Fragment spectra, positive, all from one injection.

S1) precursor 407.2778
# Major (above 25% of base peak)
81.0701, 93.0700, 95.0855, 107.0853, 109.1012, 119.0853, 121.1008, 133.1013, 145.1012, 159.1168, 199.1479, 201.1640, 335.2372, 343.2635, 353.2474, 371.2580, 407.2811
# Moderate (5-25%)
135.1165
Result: C24H39O5+; most likely C24H38O5 as [M+H]+. No structure assigned. Confidence 0.95. Elutes at 5.0 min.
Annotated peaks: 81.0701 C6H9+ | 93.0700 C7H9+ | 95.0855 C7H11+ | 107.0853 C8H11+ | 109.1012 C8H13+ | 119.0853 C9H11+ | 121.1008 C9H13+ | 133.1013 C10H13+ | 135.1165 C10H15+ | 145.1012 C11H13+ | 159.1168 C12H15+ | 199.1479 C15H19+ | 201.1640 C15H21+ | 335.2372 C24H31O+ loss of H8O4 | 343.2635 C23H35O2+ loss of CH2O2 + H2O | 353.2474 C24H33O2+ loss of 3 H2O | 371.2580 C24H35O3+ loss of 2 H2O | 407.2811 precursor
Candidates for C24H38O5 [M+H]+, with the chance of each: CC(CCC(=O)O)C1CCC2C3C(=O)C(O)C4CC(O)CCC4(C)C3CCC12C: 14% | 3alpha,12beta-Dihydroxy-11-oxo-5beta-cholan-24-oic Acid, CC(CCC(=O)O)C1CCC2C3CCC4CC(O)CCC4(C)C3C(=O)C(O)C12C: 6% | 7-Ketodeoxycholic acid, CC(CCC(=O)O)C1CCC2C3C(=O)CC4CC(O)CCC4(C)C3CC(O)C12C: 4% | CC(CCC(=O)O)C1CCC2C3CCC4CC(O)CCC4(C)C3CC(=O)OC12C: 4% | other: 72%

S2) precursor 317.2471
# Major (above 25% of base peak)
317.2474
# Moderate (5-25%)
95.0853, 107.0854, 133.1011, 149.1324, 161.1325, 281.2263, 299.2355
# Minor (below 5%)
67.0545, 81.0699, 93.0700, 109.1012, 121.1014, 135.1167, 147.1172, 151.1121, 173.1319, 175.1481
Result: The ion is C21H33O2+. Likely class: Steroids and steroid derivatives. Confidence 1.00. Elutes at 5.0 min.
Annotated peaks: 67.0545 C5H7+ | 81.0699 C6H9+ | 93.0700 C7H9+ | 95.0853 C7H11+ | 107.0854 C8H11+ | 109.1012 C8H13+ | 121.1014 C9H13+ | 133.1011 C10H13+ | 135.1167 C10H15+ | 147.1172 C11H15+ | 149.1324 C11H17+ | 151.1121 C10H15O+ | 161.1325 C12H17+ | 173.1319 C13H17+ | 175.1481 C13H19+ | 281.2263 C21H29+ loss of 2 H2O | 317.2474 precursor
Candidates for C21H32O2 [M+H]+, with the chance of each: CC(=O)C1=CCC2C3CCC4CC(O)CCC4(C)C3CCC12C: 23% | CC(=O)C1CC(=O)C2C3CCC4CCCCC4(C)C3CCC12C: 3% | other: 74%

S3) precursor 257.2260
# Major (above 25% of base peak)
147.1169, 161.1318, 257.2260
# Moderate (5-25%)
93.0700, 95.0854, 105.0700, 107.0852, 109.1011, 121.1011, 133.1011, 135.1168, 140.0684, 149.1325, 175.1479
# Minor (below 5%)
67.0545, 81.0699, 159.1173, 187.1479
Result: The ion is C19H29+. Confidence 1.00. Elutes at 5.1 min.
Annotated peaks: 67.0545 C5H7+ | 81.0699 C6H9+ | 93.0700 C7H9+ | 95.0854 C7H11+ | 105.0700 C8H9+ | 107.0852 C8H11+ | 109.1011 C8H13+ | 121.1011 C9H13+ | 133.1011 C10H13+ | 135.1168 C10H15+ | 147.1169 C11H15+ | 149.1325 C11H17+ | 159.1173 C12H15+ loss of C7H14 | 161.1318 C12H17+ loss of C7H12 | 175.1479 C13H19+ loss of C6H10 | 187.1479 C14H19+ loss of C5H10 | 257.2260 precursor
Candidates, with the chance of each: Androstane-3,17-diol, CC12CCC3C(CCC4CC(O)CCC43C)C1CCC2O as [M+H-2H2O]+: 16% | CC12CCCC1C1CC=C3CC(O)CCC3(C)C1CC2 as [M+H-H2O]+: 9% | CC12CCCC=C1CCC1C2CCC2(C)C(O)CCC12 as [M+H-H2O]+: 9% | other: 66%

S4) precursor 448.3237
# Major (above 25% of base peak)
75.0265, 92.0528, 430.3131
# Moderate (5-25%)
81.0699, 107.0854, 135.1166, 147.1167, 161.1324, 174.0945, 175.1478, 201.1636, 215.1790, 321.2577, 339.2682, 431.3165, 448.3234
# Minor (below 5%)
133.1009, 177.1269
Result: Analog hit: Met-HDCA | CSCCC(NC(=O)CCC(C)C1CCC2C3CC(O)C4CC(O)CCC4(C)C3CCC12C)C(=O)O | [M+H-H2O]+ | delta -58.0055 | -C2H2O2. That gives C27H46NO2S+. The scaffold is a hypothesis. Elutes at 5.3 min.
Annotated peaks: 75.0265 C3H7S+ | 81.0699 C6H9+ | 92.0528 C3H10NS+ | 107.0854 C8H11+ | 133.1009 C10H13+ | 135.1166 C10H15+ | 147.1167 C11H15+ | 161.1324 C12H17+ | 174.0945 C8H16NOS+ | 175.1478 C13H19+ | 177.1269 C12H17O+ | 201.1636 C15H21+ | 215.1790 C16H23+ | 321.2577 C24H33+ | 339.2682 C24H35O+ | 430.3131 C27H44NOS+ loss of H2O | 448.3234 precursor

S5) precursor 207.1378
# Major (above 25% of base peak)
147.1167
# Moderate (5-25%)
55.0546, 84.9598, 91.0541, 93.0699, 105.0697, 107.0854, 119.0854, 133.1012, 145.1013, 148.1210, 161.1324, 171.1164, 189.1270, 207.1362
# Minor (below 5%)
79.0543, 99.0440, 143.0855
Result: The ion is C13H19O2+. Confidence 1.00. Elutes at 5.1 min.
Annotated peaks: 55.0546 C4H7+ | 91.0541 C7H7+ | 93.0699 C7H9+ | 99.0440 C5H7O2+ | 105.0697 C8H9+ | 107.0854 C8H11+ | 119.0854 C9H11+ loss of C4H8O2 | 133.1012 C10H13+ loss of C3H6O2 | 145.1013 C11H13+ loss of C2H6O2 | 147.1167 C11H15+ loss of C2H4O2 | 161.1324 C12H17+ loss of CH2O2 | 171.1164 C13H15+ loss of 2 H2O | 189.1270 C13H17O+ loss of H2O | 207.1362 precursor

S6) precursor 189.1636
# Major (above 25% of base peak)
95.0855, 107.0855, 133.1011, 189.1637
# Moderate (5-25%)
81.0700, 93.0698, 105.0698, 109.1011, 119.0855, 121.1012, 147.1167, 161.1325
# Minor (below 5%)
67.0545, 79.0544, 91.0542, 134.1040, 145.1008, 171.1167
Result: The ion is C14H21+. Confidence 1.00. Elutes at 5.1 min.
Annotated peaks: 67.0545 C5H7+ | 79.0544 C6H7+ | 81.0700 C6H9+ | 91.0542 C7H7+ loss of C7H14 | 93.0698 C7H9+ loss of C7H12 | 95.0855 C7H11+ loss of C7H10 | 105.0698 C8H9+ loss of C6H12 | 107.0855 C8H11+ loss of C6H10 | 109.1011 C8H13+ loss of C6H8 | 119.0855 C9H11+ loss of C5H10 | 121.1012 C9H13+ loss of C5H8 | 133.1011 C10H13+ loss of C4H8 | 145.1008 C11H13+ loss of C3H8 | 147.1167 C11H15+ loss of C3H6 | 161.1325 C12H17+ loss of C2H4 | 189.1637 precursor

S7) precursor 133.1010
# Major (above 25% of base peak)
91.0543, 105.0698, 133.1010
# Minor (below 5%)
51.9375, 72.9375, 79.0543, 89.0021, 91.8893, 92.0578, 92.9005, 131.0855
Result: The ion is C10H13+. Confidence 1.00. Elutes at 5.3 min.
Annotated peaks: 91.0543 C7H7+ loss of C3H6 | 105.0698 C8H9+ loss of C2H4 | 133.1010 precursor

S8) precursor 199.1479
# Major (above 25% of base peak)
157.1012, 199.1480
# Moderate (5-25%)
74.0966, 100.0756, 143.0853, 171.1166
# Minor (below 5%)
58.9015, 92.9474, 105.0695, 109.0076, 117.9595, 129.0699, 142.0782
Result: The ion is C15H19+. Possibly formed in the source. Confidence 1.00. Elutes at 5.2 min.
Annotated peaks: 105.0695 C8H9+ loss of C7H10 | 129.0699 C10H9+ loss of C5H10 | 143.0853 C11H11+ loss of C4H8 | 157.1012 C12H13+ loss of C3H6 | 171.1166 C13H15+ loss of C2H4 | 199.1480 precursor

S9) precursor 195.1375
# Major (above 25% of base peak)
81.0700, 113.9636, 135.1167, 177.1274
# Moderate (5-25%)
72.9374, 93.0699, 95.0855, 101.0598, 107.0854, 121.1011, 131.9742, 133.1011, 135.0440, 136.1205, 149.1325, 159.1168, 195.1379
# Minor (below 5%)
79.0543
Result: The ion is C12H19O2+. Confidence 1.00. Elutes at 5.1 min.
Annotated peaks: 81.0700 C6H9+ | 93.0699 C7H9+ | 95.0855 C7H11+ | 101.0598 C5H9O2+ loss of C7H10 | 107.0854 C8H11+ loss of C4H8O2 | 121.1011 C9H13+ loss of C3H6O2 | 133.1011 C10H13+ loss of C2H6O2 | 135.1167 C10H15+ loss of C2H4O2 | 149.1325 C11H17+ loss of CH2O2 | 159.1168 C12H15+ loss of 2 H2O | 177.1274 C12H17O+ loss of H2O | 195.1379 precursor

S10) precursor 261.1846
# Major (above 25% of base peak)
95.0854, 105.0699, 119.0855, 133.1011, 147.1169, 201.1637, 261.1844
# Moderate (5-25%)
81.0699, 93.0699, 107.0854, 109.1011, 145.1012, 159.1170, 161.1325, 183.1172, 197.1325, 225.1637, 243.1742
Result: The ion is C17H25O2+. Confidence 1.00. Elutes at 5.1 min.
Annotated peaks: 81.0699 C6H9+ | 93.0699 C7H9+ | 95.0854 C7H11+ | 105.0699 C8H9+ | 107.0854 C8H11+ | 109.1011 C8H13+ | 119.0855 C9H11+ | 133.1011 C10H13+ | 145.1012 C11H13+ | 147.1169 C11H15+ | 159.1170 C12H15+ | 161.1325 C12H17+ | 183.1172 C14H15+ loss of C3H10O2 | 197.1325 C15H17+ loss of C2H8O2 | 201.1637 C15H21+ loss of C2H4O2 | 225.1637 C17H21+ loss of 2 H2O | 243.1742 C17H23O+ loss of H2O | 261.1844 precursor

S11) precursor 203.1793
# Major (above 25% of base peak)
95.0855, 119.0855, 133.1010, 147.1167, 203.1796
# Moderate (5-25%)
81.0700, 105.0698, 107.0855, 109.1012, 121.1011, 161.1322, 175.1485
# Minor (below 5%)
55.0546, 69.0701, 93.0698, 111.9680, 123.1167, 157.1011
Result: The ion is C15H23+. Confidence 1.00. Elutes at 5.4 min.
Annotated peaks: 55.0546 C4H7+ | 69.0701 C5H9+ | 81.0700 C6H9+ | 93.0698 C7H9+ | 95.0855 C7H11+ | 105.0698 C8H9+ loss of C7H14 | 107.0855 C8H11+ loss of C7H12 | 109.1012 C8H13+ loss of C7H10 | 119.0855 C9H11+ loss of C6H12 | 121.1011 C9H13+ loss of C6H10 | 123.1167 C9H15+ loss of C6H8 | 133.1010 C10H13+ loss of C5H10 | 147.1167 C11H15+ loss of C4H8 | 161.1322 C12H17+ loss of C3H6 | 175.1485 C13H19+ loss of C2H4 | 203.1796 precursor

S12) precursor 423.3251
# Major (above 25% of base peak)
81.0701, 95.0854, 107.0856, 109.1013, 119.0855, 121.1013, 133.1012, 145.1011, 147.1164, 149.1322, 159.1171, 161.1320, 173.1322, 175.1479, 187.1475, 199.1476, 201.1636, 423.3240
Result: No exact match. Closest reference: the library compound, CC(=CCCC(C)C1CCC2(C)C3=CCC4C(C)(C)C(=O)CCC4(C)C3CCC12C)C(=O)O ([M+H-H2O]+ 437.3414), shifted by -14.0157 (-CH2). Ion formula C29H43O2+. The scaffold is a hypothesis. Elutes at 5.3 min.
Annotated peaks: 81.0701 C6H9+ | 95.0854 C7H11+ | 107.0856 C8H11+ | 109.1013 C8H13+ | 119.0855 C9H11+ | 121.1013 C9H13+ | 133.1012 C10H13+ | 145.1011 C11H13+ | 147.1164 C11H15+ | 149.1322 C11H17+ | 159.1171 C12H15+ | 161.1320 C12H17+ | 173.1322 C13H17+ | 175.1479 C13H19+ | 187.1475 C14H19+ | 201.1636 C15H21+ | 423.3240 precursor

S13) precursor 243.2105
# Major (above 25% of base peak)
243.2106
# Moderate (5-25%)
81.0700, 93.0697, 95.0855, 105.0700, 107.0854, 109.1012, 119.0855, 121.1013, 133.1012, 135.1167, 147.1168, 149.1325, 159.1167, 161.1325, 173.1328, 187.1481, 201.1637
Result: The ion is C18H27+. Confidence 1.00. Elutes at 5.1 min.
Annotated peaks: 81.0700 C6H9+ | 93.0697 C7H9+ | 95.0855 C7H11+ | 105.0700 C8H9+ | 107.0854 C8H11+ | 109.1012 C8H13+ | 119.0855 C9H11+ | 121.1013 C9H13+ | 133.1012 C10H13+ | 135.1167 C10H15+ | 147.1168 C11H15+ loss of C7H12 | 149.1325 C11H17+ loss of C7H10 | 159.1167 C12H15+ loss of C6H12 | 161.1325 C12H17+ loss of C6H10 | 173.1328 C13H17+ loss of C5H10 | 187.1481 C14H19+ loss of C4H8 | 201.1637 C15H21+ loss of C3H6 | 243.2106 precursor

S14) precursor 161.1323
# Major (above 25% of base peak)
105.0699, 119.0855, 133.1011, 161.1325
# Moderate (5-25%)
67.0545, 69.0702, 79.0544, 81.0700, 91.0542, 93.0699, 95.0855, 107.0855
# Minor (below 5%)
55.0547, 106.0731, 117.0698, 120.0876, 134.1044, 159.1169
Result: The ion is C12H17+. Confidence 0.99. Elutes at 5.1 min.
Annotated peaks: 55.0547 C4H7+ | 67.0545 C5H7+ loss of C7H10 | 69.0702 C5H9+ loss of C7H8 | 79.0544 C6H7+ loss of C6H10 | 81.0700 C6H9+ loss of C6H8 | 91.0542 C7H7+ loss of C5H10 | 93.0699 C7H9+ loss of C5H8 | 95.0855 C7H11+ loss of C5H6 | 105.0699 C8H9+ loss of C4H8 | 107.0855 C8H11+ loss of C4H6 | 119.0855 C9H11+ loss of C3H6 | 133.1011 C10H13+ loss of C2H4 | 161.1325 precursor

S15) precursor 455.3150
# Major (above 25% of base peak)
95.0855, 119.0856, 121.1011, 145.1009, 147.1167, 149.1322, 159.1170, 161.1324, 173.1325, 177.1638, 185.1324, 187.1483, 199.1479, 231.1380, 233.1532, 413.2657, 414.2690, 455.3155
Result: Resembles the [M+H-H2O]+ spectrum of Asiatic Acid (CC1CCC2(C(=O)O)CCC3(C)C(=CCC4C5(C)CC(O)C(O)C(C)(CO)C5CCC43C)C2C1C, m/z 471.3469); the precursor differs by -CH4. That gives C29H43O4+. The link is tentative. Elutes at 5.2 min.
Annotated peaks: 95.0855 C7H11+ | 119.0856 C9H11+ | 121.1011 C9H13+ | 145.1009 C11H13+ | 147.1167 C11H15+ | 149.1322 C11H17+ | 159.1170 C12H15+ | 161.1324 C12H17+ | 173.1325 C13H17+ | 177.1638 C13H21+ | 185.1324 C14H17+ | 187.1483 C14H19+ | 199.1479 C15H19+ | 231.1380 C15H19O2+ | 455.3155 precursor

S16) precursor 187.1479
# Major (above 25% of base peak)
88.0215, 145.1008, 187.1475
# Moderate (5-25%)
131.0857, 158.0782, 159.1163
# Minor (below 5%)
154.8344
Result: The ion is C14H19+. Confidence 1.00. Elutes at 5.5 min.
Annotated peaks: 131.0857 C10H11+ loss of C4H8 | 145.1008 C11H13+ loss of C3H6 | 159.1163 C12H15+ loss of C2H4 | 187.1475 precursor

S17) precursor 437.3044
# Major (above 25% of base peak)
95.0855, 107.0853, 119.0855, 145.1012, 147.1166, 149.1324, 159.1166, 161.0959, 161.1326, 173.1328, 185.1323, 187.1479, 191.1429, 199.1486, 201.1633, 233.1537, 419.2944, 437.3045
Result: The ion is C29H41O3+. Confidence 1.00. Elutes at 5.3 min.
Annotated peaks: 95.0855 C7H11+ | 107.0853 C8H11+ | 119.0855 C9H11+ | 145.1012 C11H13+ | 147.1166 C11H15+ | 149.1324 C11H17+ | 159.1166 C12H15+ | 161.0959 C11H13O+ | 161.1326 C12H17+ | 173.1328 C13H17+ | 185.1323 C14H17+ | 187.1479 C14H19+ | 191.1429 C13H19O+ | 199.1486 C15H19+ | 201.1633 C15H21+ | 233.1537 C15H21O2+ | 419.2944 C29H39O2+ loss of H2O | 437.3045 precursor

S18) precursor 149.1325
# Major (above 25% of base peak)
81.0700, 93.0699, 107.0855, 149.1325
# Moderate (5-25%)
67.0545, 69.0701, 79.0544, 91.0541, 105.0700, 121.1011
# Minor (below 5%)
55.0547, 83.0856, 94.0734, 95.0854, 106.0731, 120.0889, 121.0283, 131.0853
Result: The ion is C11H17+. Confidence 1.00. Elutes at 5.1 min.
Annotated peaks: 55.0547 C4H7+ loss of C7H10 | 67.0545 C5H7+ loss of C6H10 | 69.0701 C5H9+ loss of C6H8 | 79.0544 C6H7+ loss of C5H10 | 81.0700 C6H9+ loss of C5H8 | 91.0541 C7H7+ loss of C4H10 | 93.0699 C7H9+ loss of C4H8 | 95.0854 C7H11+ loss of C4H6 | 105.0700 C8H9+ loss of C3H8 | 107.0855 C8H11+ loss of C3H6 | 121.1011 C9H13+ loss of C2H4 | 149.1325 precursor

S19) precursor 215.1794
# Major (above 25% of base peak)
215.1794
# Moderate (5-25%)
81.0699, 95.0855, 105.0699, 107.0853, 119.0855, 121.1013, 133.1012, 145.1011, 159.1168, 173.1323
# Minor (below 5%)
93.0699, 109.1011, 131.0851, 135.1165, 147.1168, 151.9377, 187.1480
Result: The ion is C16H23+. Confidence 1.00. Elutes at 5.1 min.
Annotated peaks: 81.0699 C6H9+ | 93.0699 C7H9+ | 95.0855 C7H11+ | 105.0699 C8H9+ | 107.0853 C8H11+ | 109.1011 C8H13+ | 119.0855 C9H11+ loss of C7H12 | 121.1013 C9H13+ loss of C7H10 | 131.0851 C10H11+ loss of C6H12 | 133.1012 C10H13+ loss of C6H10 | 135.1165 C10H15+ loss of C6H8 | 145.1011 C11H13+ loss of C5H10 | 147.1168 C11H15+ loss of C5H8 | 159.1168 C12H15+ loss of C4H8 | 173.1323 C13H17+ loss of C3H6 | 187.1480 C14H19+ loss of C2H4 | 215.1794 precursor

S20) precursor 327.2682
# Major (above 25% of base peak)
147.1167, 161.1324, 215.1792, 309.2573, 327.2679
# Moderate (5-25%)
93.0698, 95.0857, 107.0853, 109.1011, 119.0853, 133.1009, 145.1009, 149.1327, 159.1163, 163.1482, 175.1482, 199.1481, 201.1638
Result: The ion is C23H35O+. Likely class: Steroids and steroid derivatives. Confidence 1.00. Elutes at 5.2 min.
Annotated peaks: 93.0698 C7H9+ | 95.0857 C7H11+ | 107.0853 C8H11+ | 109.1011 C8H13+ | 119.0853 C9H11+ | 133.1009 C10H13+ | 145.1009 C11H13+ | 147.1167 C11H15+ | 149.1327 C11H17+ | 159.1163 C12H15+ | 161.1324 C12H17+ | 163.1482 C12H19+ | 175.1482 C13H19+ | 199.1481 C15H19+ | 201.1638 C15H21+ | 215.1792 C16H23+ | 309.2573 C23H33+ loss of H2O | 327.2679 precursor
Candidates for C23H34O [M+H]+, with the chance of each: C=C1C=CCC23CCC4C(CCC5CC(O)CCC54C)C2CCC13: 7% | C#CC(C)C1CCC2C3CC=C4CC(O)CCC4(C)C3CCC12C: 6% | CC1CC(O)CC2CCC3=C4CCC5CCCCC5C4=CCC3C12: 3% | other: 84%

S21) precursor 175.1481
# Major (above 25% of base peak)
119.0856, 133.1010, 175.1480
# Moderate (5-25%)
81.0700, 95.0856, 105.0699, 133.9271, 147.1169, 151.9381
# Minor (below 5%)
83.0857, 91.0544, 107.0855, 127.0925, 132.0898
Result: The ion is C13H19+. Confidence 1.00. Elutes at 5.0 min.
Annotated peaks: 81.0700 C6H9+ loss of C7H10 | 83.0857 C6H11+ loss of C7H8 | 91.0544 C7H7+ loss of C6H12 | 95.0856 C7H11+ loss of C6H8 | 105.0699 C8H9+ loss of C5H10 | 107.0855 C8H11+ loss of C5H8 | 119.0856 C9H11+ loss of C4H8 | 133.1010 C10H13+ loss of C3H6 | 147.1169 C11H15+ loss of C2H4 | 175.1480 precursor

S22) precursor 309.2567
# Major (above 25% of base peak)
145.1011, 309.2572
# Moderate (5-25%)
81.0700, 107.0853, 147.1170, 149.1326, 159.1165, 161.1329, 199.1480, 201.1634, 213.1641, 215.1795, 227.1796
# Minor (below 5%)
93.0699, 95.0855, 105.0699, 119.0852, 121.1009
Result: The ion is C23H33+. Possibly formed in the source. Confidence 0.97. Elutes at 5.4 min.
Annotated peaks: 81.0700 C6H9+ | 93.0699 C7H9+ | 95.0855 C7H11+ | 105.0699 C8H9+ | 107.0853 C8H11+ | 119.0852 C9H11+ | 121.1009 C9H13+ | 145.1011 C11H13+ | 147.1170 C11H15+ | 149.1326 C11H17+ | 159.1165 C12H15+ | 161.1329 C12H17+ | 199.1480 C15H19+ | 201.1634 C15H21+ | 213.1641 C16H21+ loss of C7H12 | 215.1795 C16H23+ loss of C7H10 | 227.1796 C17H23+ loss of C6H10 | 309.2572 precursor

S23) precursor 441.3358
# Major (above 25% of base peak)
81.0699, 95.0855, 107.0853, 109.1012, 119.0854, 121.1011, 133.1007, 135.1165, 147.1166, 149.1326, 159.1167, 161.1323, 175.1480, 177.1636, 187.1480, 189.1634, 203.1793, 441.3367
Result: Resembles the [M+H]+ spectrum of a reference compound (CC(=CCCC(C)C1CCC2(C)C3=CCC4C(C)(C)C(=O)CCC4(C)C3CCC12C)C(=O)O, m/z 455.3520); the precursor differs by -CH2. That gives C29H44O3 ([M+H]+). Suggests one CH2 fewer (demethylated form or lower homolog). The scaffold is a hypothesis. Elutes at 5.5 min.
Annotated peaks: 81.0699 C6H9+ | 95.0855 C7H11+ | 107.0853 C8H11+ | 109.1012 C8H13+ | 119.0854 C9H11+ | 121.1011 C9H13+ | 133.1007 C10H13+ | 135.1165 C10H15+ | 147.1166 C11H15+ | 149.1326 C11H17+ | 159.1167 C12H15+ | 161.1323 C12H17+ | 175.1480 C13H19+ | 187.1480 C14H19+ | 189.1634 C14H21+ | 203.1793 C15H23+ | 441.3367 precursor

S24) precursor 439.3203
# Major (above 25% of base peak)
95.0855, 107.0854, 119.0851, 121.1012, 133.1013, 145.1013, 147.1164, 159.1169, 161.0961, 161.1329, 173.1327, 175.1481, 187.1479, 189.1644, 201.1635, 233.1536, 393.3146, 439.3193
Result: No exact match. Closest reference: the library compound, CC(=CCCC(C)C1CCC2(C)C3=CCC4C(C)(C)C(=O)CCC4(C)C3CCC12C)C(=O)O ([M+H]+ 455.3520), shifted by -16.0313 (-CH4). That gives C29H42O3 ([M+H]+). The scaffold is a hypothesis. Elutes at 5.0 min.
Annotated peaks: 95.0855 C7H11+ | 107.0854 C8H11+ | 119.0851 C9H11+ | 121.1012 C9H13+ | 133.1013 C10H13+ | 145.1013 C11H13+ | 147.1164 C11H15+ | 159.1169 C12H15+ | 161.0961 C11H13O+ | 161.1329 C12H17+ | 173.1327 C13H17+ | 175.1481 C13H19+ | 187.1479 C14H19+ | 189.1644 C14H21+ | 201.1635 C15H21+ | 233.1536 C15H21O2+ | 439.3193 precursor

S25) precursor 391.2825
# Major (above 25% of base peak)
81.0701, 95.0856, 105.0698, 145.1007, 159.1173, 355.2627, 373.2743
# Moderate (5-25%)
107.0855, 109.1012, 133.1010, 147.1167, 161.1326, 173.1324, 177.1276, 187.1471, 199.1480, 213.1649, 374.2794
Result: C24H39O4+; most likely C24H38O4 as [M+H]+. No structure assigned. Confidence 0.79. Elutes at 5.2 min.
Annotated peaks: 81.0701 C6H9+ | 95.0856 C7H11+ | 105.0698 C8H9+ | 107.0855 C8H11+ | 109.1012 C8H13+ | 133.1010 C10H13+ | 145.1007 C11H13+ | 147.1167 C11H15+ | 159.1173 C12H15+ | 161.1326 C12H17+ | 173.1324 C13H17+ | 177.1276 C12H17O+ | 187.1471 C14H19+ | 199.1480 C15H19+ | 355.2627 C24H35O2+ loss of 2 H2O | 373.2743 C24H37O3+ loss of H2O
Candidates for C24H38O4 [M+H]+, with the chance of each: CC(CCC(=O)O)C1CCC2C3CC(=O)C4CC(O)CCC4(C)C3CCC12C: 9% | 3beta,7beta-Dihydroxychol-5-en-24-oic Acid, CC(CCC(=O)O)C1CCC2C3C(O)C=C4CC(O)CCC4(C)C3CCC12C: 5% | other: 86%

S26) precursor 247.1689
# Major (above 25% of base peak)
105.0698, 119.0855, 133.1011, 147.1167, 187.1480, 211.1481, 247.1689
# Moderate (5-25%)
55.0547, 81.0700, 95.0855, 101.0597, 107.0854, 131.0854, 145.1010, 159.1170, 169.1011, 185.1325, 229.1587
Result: The ion is C16H23O2+. Confidence 1.00. Elutes at 5.1 min.
Annotated peaks: 55.0547 C4H7+ | 81.0700 C6H9+ | 95.0855 C7H11+ | 101.0597 C5H9O2+ | 105.0698 C8H9+ | 107.0854 C8H11+ | 119.0855 C9H11+ | 131.0854 C10H11+ | 133.1011 C10H13+ | 145.1010 C11H13+ | 147.1167 C11H15+ | 159.1170 C12H15+ loss of C4H8O2 | 169.1011 C13H13+ loss of C3H10O2 | 185.1325 C14H17+ loss of C2H6O2 | 187.1480 C14H19+ loss of C2H4O2 | 211.1481 C16H19+ loss of 2 H2O | 229.1587 C16H21O+ loss of H2O | 247.1689 precursor

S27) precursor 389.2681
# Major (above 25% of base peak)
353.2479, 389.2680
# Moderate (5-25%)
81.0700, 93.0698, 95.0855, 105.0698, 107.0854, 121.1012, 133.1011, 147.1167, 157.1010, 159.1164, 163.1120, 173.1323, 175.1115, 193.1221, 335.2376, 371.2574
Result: C24H37O4+; most likely C24H36O4 as [M+H]+. No structure assigned. Confidence 0.82. Elutes at 4.9 min.
Annotated peaks: 81.0700 C6H9+ | 93.0698 C7H9+ | 95.0855 C7H11+ | 105.0698 C8H9+ | 107.0854 C8H11+ | 121.1012 C9H13+ | 133.1011 C10H13+ | 147.1167 C11H15+ | 157.1010 C12H13+ | 159.1164 C12H15+ | 163.1120 C11H15O+ | 173.1323 C13H17+ | 175.1115 C12H15O+ | 193.1221 C12H17O2+ | 335.2376 C24H31O+ loss of 3 H2O | 353.2479 C24H33O2+ loss of 2 H2O | 371.2574 C24H35O3+ loss of H2O | 389.2680 precursor
Candidates, with the chance of each: 3beta-Hydroxy-7-oxochol-5-en-24-oic Acid, CC(CCC(=O)O)C1CCC2C3C(=O)C=C4CC(O)CCC4(C)C3CCC12C as [M+H]+: 22% | 3beta-Hydroxy-11-oxo-5beta-chol-8-en-24-oic Acid, CC(CCC(=O)O)C1CCC2C3=C(C(=O)CC21C)C1(C)CCC(O)CC1CC3 as [M+H]+: 17% | CC(CCC(=O)O)C1CCC2C3C(=O)C(O)C4CC(O)CCC4(C)C3CCC12C as [M+H-H2O]+: 7% | 3,6-Diketocholanic acid, CC(CCC(=O)O)C1CCC2C3CC(=O)C4CC(=O)CCC4(C)C3CCC12C as [M+H]+: 6% | 3beta-Hydroxy-19-oxochol-5-en-24-oic Acid, CC(CCC(=O)O)C1CCC2C3CC=C4CC(O)CCC4(C=O)C3CCC12C as [M+H]+: 3% | other: 45%

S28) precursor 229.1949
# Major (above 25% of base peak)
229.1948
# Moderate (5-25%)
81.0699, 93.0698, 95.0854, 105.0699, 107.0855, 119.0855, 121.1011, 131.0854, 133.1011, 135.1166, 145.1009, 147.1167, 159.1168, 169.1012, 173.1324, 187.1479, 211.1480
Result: The ion is C17H25+. Confidence 0.99. Elutes at 5.1 min.
Annotated peaks: 81.0699 C6H9+ | 93.0698 C7H9+ | 95.0854 C7H11+ | 105.0699 C8H9+ | 107.0855 C8H11+ | 119.0855 C9H11+ | 121.1011 C9H13+ | 131.0854 C10H11+ loss of C7H14 | 133.1011 C10H13+ loss of C7H12 | 135.1166 C10H15+ loss of C7H10 | 145.1009 C11H13+ loss of C6H12 | 147.1167 C11H15+ loss of C6H10 | 159.1168 C12H15+ loss of C5H10 | 173.1324 C13H17+ loss of C4H8 | 187.1479 C14H19+ loss of C3H6 | 229.1948 precursor

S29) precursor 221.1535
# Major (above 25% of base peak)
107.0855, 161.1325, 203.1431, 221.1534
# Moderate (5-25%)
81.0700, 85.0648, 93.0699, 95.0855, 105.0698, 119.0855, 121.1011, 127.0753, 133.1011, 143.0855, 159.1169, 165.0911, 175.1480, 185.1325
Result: The ion is C14H21O2+. Confidence 1.00. Elutes at 5.2 min.
Annotated peaks: 81.0700 C6H9+ | 85.0648 C5H9O+ | 93.0699 C7H9+ | 95.0855 C7H11+ | 105.0698 C8H9+ | 107.0855 C8H11+ | 119.0855 C9H11+ | 121.1011 C9H13+ | 127.0753 C7H11O2+ loss of C7H10 | 133.1011 C10H13+ loss of C4H8O2 | 143.0855 C11H11+ loss of C3H10O2 | 159.1169 C12H15+ loss of C2H6O2 | 161.1325 C12H17+ loss of C2H4O2 | 165.0911 C10H13O2+ loss of C4H8 | 175.1480 C13H19+ loss of CH2O2 | 185.1325 C14H17+ loss of 2 H2O | 203.1431 C14H19O+ loss of H2O | 221.1534 precursor

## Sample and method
Species: Rattus norvegicus
MS platform: Q Exactive
Sample: material: cecum; extract: 50% MeOH; setting: site MI; method: C18 reverse phase, positive mode, Q Exactive
Project: CMI - SEED - Cecum Metabolomics
Tags: rat, cecum, SEED, CMI
